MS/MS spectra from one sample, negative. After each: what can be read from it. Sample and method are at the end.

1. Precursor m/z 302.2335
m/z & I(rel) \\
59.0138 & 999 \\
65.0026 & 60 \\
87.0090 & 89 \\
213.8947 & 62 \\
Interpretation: Fragments: 87.0090 C3H3O3-, 65.0026 C4HO-, 59.0138 C2H3O2-. The ion is C16H32NO4-. Estimated probability 0.93. Retention 1.9 min. Collision energy 30.

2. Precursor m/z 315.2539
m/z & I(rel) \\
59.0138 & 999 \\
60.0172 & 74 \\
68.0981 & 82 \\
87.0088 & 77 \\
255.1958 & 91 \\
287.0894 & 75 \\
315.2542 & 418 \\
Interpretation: The ion is C18H35O4-. Estimated probability 0.98. Retention 1.8 min. Collision energy 30.

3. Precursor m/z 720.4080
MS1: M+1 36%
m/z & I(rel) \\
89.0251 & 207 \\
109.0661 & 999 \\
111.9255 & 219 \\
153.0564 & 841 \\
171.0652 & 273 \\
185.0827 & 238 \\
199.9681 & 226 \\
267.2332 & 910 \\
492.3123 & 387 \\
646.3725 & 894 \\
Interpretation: Fragment formulas: 646.3725 C32H57NO10P-, 267.2332 C17H31O2-, 153.0564 C8H9O3-, 109.0661 C7H9O-. The ion is C35H63NO12P-. Class: Glycerophospholipids. Estimated probability 0.95. Retention 2.7 min. Collision energy 30.

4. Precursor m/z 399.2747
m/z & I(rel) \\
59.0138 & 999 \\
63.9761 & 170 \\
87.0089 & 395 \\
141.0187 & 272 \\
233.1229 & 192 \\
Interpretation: The ion is C22H39O6-. Estimated probability 0.98. Retention 1.0 min. Collision energy 30.

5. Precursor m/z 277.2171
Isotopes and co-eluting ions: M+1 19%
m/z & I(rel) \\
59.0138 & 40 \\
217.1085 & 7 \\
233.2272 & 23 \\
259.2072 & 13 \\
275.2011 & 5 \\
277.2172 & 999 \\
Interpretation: The ion is C18H29O2-. Class: Fatty Acyls. Estimated probability 1.00. Retention 3.8 min. Collision energy 30.

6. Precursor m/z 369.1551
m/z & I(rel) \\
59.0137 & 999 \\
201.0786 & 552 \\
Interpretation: The ion is C18H25O8-. Another ion of the same compound would help confirm this. Estimated probability 0.95. Retention 2.3 min. Collision energy 30.

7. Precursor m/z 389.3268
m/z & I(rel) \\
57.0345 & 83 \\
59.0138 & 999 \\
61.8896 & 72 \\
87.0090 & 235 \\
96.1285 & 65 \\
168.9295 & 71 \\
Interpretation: Fragment formulas: 87.0090 C3H3O3-, 59.0138 C2H3O2-, 57.0345 C3H5O-. The ion is C22H45O5-. Estimated probability 0.95. Retention 2.9 min. Collision energy 30.

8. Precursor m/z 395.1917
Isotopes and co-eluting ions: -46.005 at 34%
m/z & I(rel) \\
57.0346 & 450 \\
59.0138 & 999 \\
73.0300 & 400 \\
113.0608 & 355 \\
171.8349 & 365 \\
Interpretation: The ion is C17H31O10-. Estimated probability 0.93. Retention 1.2 min. Collision energy 30.

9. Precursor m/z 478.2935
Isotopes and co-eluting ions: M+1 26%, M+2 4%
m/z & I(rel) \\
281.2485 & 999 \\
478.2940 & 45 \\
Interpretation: C23H45NO7P-; most likely C23H46NO7P as [M-H]-. No structure assigned. Class: Glycerophospholipids. Estimated probability 1.00. Retention 3.3 min. Collision energy 30.

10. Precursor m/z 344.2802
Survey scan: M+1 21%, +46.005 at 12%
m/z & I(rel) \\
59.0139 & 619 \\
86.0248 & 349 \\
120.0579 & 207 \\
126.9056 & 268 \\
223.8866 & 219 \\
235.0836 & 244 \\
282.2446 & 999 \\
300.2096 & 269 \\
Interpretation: Main product ions: 282.2446 C17H32NO2-, 86.0248 C3H4NO2-, 59.0139 C2H3O2-. The ion is C19H38NO4-. Estimated probability 0.98. Retention 3.6 min. Collision energy 30.

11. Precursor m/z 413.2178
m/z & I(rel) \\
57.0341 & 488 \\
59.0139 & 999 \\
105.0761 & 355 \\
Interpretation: The ion is C21H33O8-. Estimated probability 0.90. Retention 1.6 min. Collision energy 30.

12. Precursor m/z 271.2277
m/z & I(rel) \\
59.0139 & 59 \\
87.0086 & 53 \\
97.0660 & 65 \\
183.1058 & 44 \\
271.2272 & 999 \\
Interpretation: The ion is C16H31O3-. Estimated probability 0.94. Retention 1.8 min. Collision energy 30.

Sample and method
Source: Caenorhabditis elegans
MS platform: Thermo Orbitrap ID-X Tribrid
Material: whole worms (day 1 adults)
Genotype: osm-8(dr170) mutant
Time: day 1 adult
Method: negative mode lipidomics, C18
Medium: NGM plates with OP50, 51 mM NaCl
Sample: sample source: C.Elegans tissue
Data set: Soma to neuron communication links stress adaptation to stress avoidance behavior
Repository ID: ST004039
